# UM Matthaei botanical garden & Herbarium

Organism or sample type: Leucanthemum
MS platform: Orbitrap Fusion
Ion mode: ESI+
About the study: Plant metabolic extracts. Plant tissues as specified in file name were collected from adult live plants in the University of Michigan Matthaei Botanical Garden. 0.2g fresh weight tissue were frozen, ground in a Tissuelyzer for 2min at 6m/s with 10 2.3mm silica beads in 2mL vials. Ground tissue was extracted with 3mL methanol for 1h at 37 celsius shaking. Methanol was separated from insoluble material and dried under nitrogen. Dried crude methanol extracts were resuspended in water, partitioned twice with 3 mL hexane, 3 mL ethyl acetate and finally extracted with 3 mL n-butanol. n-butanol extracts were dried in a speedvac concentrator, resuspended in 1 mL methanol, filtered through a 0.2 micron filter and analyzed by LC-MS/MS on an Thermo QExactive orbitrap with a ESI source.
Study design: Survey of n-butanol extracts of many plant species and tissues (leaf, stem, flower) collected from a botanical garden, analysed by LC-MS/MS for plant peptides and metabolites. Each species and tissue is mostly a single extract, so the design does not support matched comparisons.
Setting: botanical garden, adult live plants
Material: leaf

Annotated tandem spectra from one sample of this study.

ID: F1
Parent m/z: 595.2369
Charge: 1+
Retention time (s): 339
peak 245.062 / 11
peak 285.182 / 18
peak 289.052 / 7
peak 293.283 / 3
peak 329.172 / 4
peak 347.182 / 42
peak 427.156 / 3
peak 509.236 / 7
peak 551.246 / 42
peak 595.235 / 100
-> C27H40NaO13+; most likely C27H40O13 as [M+Na]+. No structure assigned. Confidence 0.99.
Annotated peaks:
- 245.062 = C8H14NaO7+
- 285.182 = C17H26NaO2+
- 289.052 = C9H14NaO9+
- 329.172 = C18H26NaO4+
- 347.182 = C18H28NaO5+
- 427.156 = C18H28NaO10+
- 509.236 = C24H38NaO10+ (C3H2O3 lost)
- 551.246 = C26H40NaO11+ (CO2 lost)
- 595.235 = precursor

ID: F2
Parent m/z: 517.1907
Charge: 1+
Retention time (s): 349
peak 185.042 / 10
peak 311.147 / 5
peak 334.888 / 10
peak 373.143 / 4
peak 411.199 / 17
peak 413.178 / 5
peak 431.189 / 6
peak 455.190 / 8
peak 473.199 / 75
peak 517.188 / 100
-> C21H34NaO13+; most likely C21H34O13 as [M+Na]+. No structure assigned. Confidence 0.93.
Annotated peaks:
- 185.042 = C6H10NaO5+
- 311.147 = C14H24NaO6+
- 411.199 = C19H32NaO8+
- 413.178 = C18H30NaO9+
- 431.189 = C18H32NaO10+ (C3H2O3 lost)
- 455.190 = C20H32NaO10+ (CH2O3 lost)
- 473.199 = C20H34NaO11+ (CO2 lost)
- 517.188 = precursor

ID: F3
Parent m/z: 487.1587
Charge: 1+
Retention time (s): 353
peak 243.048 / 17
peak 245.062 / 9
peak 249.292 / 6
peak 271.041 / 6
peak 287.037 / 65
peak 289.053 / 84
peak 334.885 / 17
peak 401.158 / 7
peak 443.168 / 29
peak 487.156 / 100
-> C23H28NaO10+; most likely C23H28O10 as [M+Na]+. No structure assigned. Likely class: Fatty Acyls. Confidence 0.97.
Annotated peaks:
- 243.048 = C8H12NaO7+
- 245.062 = C8H14NaO7+
- 287.037 = C9H12NaO9+
- 289.053 = C9H14NaO9+
- 401.158 = C20H26NaO7+ (C3H2O3 lost)
- 443.168 = C22H28NaO8+ (CO2 lost)
- 487.156 = precursor

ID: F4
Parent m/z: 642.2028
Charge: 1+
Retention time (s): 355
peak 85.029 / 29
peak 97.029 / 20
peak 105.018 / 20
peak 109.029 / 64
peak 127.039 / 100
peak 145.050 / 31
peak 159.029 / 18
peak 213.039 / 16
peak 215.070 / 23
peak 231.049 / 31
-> C28H36NO16+; most likely C28H32O16 as [M+NH4]+. No structure assigned. Confidence 0.84.
Annotated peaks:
- 85.029 = C4H5O2+
- 97.029 = C5H5O2+
- 105.018 = C3H5O4+
- 109.029 = C6H5O2+
- 127.039 = C6H7O3+
- 145.050 = C6H9O4+
- 159.029 = C6H7O5+
- 213.039 = C9H9O6+
- 215.070 = C13H11O3+
- 231.049 = C9H11O7+

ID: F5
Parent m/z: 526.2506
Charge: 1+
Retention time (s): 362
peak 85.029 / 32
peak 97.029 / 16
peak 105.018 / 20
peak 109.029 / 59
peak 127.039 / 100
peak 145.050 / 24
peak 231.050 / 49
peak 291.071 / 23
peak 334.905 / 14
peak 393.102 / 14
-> C22H40NO13+; most likely C22H36O13 as [M+NH4]+. No structure assigned. Confidence 0.96.
Annotated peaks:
- 85.029 = C4H5O2+
- 97.029 = C5H5O2+
- 105.018 = C3H5O4+
- 109.029 = C6H5O2+
- 127.039 = C6H7O3+
- 145.050 = C6H9O4+
- 231.050 = C9H11O7+
- 291.071 = C11H15O9+

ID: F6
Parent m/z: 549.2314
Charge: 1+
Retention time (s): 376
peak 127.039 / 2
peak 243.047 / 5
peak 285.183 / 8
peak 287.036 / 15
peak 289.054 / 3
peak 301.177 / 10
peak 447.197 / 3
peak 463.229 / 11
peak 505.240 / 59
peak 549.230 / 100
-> C26H38NaO11+; most likely C26H38O11 as [M+Na]+. No structure assigned. Confidence 0.99.
Annotated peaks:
- 243.047 = C8H12NaO7+
- 285.183 = C17H26NaO2+
- 287.036 = C9H12NaO9+
- 289.054 = C9H14NaO9+
- 301.177 = C17H26NaO3+
- 447.197 = C22H32NaO8+
- 463.229 = C23H36NaO8+ (C3H2O3 lost)
- 505.240 = C25H38NaO9+ (CO2 lost)
- 549.230 = precursor

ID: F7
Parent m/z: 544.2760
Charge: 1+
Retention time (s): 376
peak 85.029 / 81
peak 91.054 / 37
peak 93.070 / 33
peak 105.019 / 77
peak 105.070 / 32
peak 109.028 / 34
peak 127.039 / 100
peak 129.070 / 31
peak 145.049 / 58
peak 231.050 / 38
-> C26H42NO11+; most likely C26H38O11 as [M+NH4]+. No structure assigned. Confidence 0.98.
Annotated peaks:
- 85.029 = C4H5O2+
- 91.054 = C7H7+
- 93.070 = C7H9+
- 105.019 = C3H5O4+
- 105.070 = C8H9+
- 109.028 = C6H5O2+
- 127.039 = C6H7O3+
- 129.070 = C10H9+
- 145.049 = C6H9O4+
- 231.050 = C9H11O7+

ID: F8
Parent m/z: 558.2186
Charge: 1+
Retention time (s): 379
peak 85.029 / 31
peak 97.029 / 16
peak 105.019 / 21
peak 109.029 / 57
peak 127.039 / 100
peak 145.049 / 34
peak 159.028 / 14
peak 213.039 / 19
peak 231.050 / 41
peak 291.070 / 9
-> C25H36NO13+; most likely C25H32O13 as [M+NH4]+. No structure assigned. Confidence 0.99.
Annotated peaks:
- 85.029 = C4H5O2+
- 97.029 = C5H5O2+
- 105.019 = C3H5O4+
- 109.029 = C6H5O2+
- 127.039 = C6H7O3+
- 145.049 = C6H9O4+
- 159.028 = C6H7O5+
- 213.039 = C9H9O6+
- 231.050 = C9H11O7+
- 291.070 = C11H15O9+

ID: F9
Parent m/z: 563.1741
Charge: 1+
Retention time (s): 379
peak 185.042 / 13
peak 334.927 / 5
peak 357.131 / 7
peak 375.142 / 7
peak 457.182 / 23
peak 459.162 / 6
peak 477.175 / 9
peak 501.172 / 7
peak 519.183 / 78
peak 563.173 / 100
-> C25H32NaO13+; most likely C25H32O13 as [M+Na]+. No structure assigned. Confidence 0.95.
Annotated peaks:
- 185.042 = C6H10NaO5+
- 357.131 = C18H22NaO6+
- 375.142 = C18H24NaO7+
- 457.182 = C23H30NaO8+
- 459.162 = C22H28NaO9+
- 501.172 = C24H30NaO10+ (CH2O3 lost)
- 519.183 = C24H32NaO11+ (CO2 lost)
- 563.173 = precursor

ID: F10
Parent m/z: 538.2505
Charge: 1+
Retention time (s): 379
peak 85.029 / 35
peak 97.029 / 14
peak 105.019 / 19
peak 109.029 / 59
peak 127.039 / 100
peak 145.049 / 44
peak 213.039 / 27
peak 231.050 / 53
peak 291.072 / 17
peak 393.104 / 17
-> C23H40NO13+; most likely C23H36O13 as [M+NH4]+. No structure assigned. Confidence 0.99.
Annotated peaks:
- 85.029 = C4H5O2+
- 97.029 = C5H5O2+
- 105.019 = C3H5O4+
- 109.029 = C6H5O2+
- 127.039 = C6H7O3+
- 145.049 = C6H9O4+
- 213.039 = C9H9O6+
- 231.050 = C9H11O7+
- 291.072 = C11H15O9+
- 393.104 = C15H21O12+

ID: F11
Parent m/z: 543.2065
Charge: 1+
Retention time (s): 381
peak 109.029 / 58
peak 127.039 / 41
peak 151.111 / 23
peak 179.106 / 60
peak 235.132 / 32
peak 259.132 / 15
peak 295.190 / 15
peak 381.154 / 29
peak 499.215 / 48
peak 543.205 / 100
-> Composition C25H35O13+; not identified further. Confidence 0.94.
Annotated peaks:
- 109.029 = C6H5O2+
- 127.039 = C6H7O3+
- 151.111 = C10H15O+
- 179.106 = C11H15O2+
- 235.132 = C14H19O3+
- 259.132 = C16H19O3+
- 295.190 = C17H27O4+
- 381.154 = C19H25O8+
- 543.205 = precursor

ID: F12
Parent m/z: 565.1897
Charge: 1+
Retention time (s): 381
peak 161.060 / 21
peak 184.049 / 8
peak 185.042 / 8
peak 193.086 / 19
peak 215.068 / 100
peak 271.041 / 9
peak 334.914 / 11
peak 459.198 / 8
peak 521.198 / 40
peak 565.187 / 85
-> C25H34NaO13+; most likely C25H34O13 as [M+Na]+. No structure assigned. Confidence 0.98.
Candidates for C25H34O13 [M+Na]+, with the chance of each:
- COc1cc(C=CCOC(=O)CC(C)C)cc(OC)c1OC1OC(COC(=O)CC(=O)O)C(O)C(O)C1O (in silico), p=0.16
- other, p=0.84
Annotated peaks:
- 161.060 = C10H9O2+
- 185.042 = C6H10NaO5+
- 193.086 = C11H13O3+
- 215.068 = C11H12NaO3+
- 271.041 = C9H12NaO8+
- 459.198 = C23H32NaO8+
- 521.198 = C24H34NaO11+ (CO2 lost)
- 565.187 = precursor

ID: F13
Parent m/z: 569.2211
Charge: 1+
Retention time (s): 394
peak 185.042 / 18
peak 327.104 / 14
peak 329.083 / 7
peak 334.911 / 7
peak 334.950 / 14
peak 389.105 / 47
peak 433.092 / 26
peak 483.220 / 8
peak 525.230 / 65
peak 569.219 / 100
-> C25H38NaO13+; most likely C25H38O13 as [M+Na]+. No structure assigned. This ion alone may not settle the call. Confidence 0.92.
Annotated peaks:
- 185.042 = C6H10NaO5+
- 327.104 = C13H20NaO8+
- 329.083 = C12H18NaO9+
- 389.105 = C14H22NaO11+
- 483.220 = C22H36NaO10+ (C3H2O3 lost)
- 525.230 = C24H38NaO11+ (CO2 lost)
- 569.219 = precursor

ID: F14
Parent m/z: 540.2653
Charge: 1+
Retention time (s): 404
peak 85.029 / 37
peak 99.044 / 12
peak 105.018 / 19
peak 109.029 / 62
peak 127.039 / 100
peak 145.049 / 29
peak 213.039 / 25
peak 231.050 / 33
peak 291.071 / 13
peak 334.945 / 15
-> C23H42NO13+; most likely C23H38O13 as [M+NH4]+. No structure assigned. Confidence 0.98.
Annotated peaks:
- 85.029 = C4H5O2+
- 99.044 = C5H7O2+
- 105.018 = C3H5O4+
- 109.029 = C6H5O2+
- 127.039 = C6H7O3+
- 145.049 = C6H9O4+
- 213.039 = C9H9O6+
- 231.050 = C9H11O7+
- 291.071 = C11H15O9+
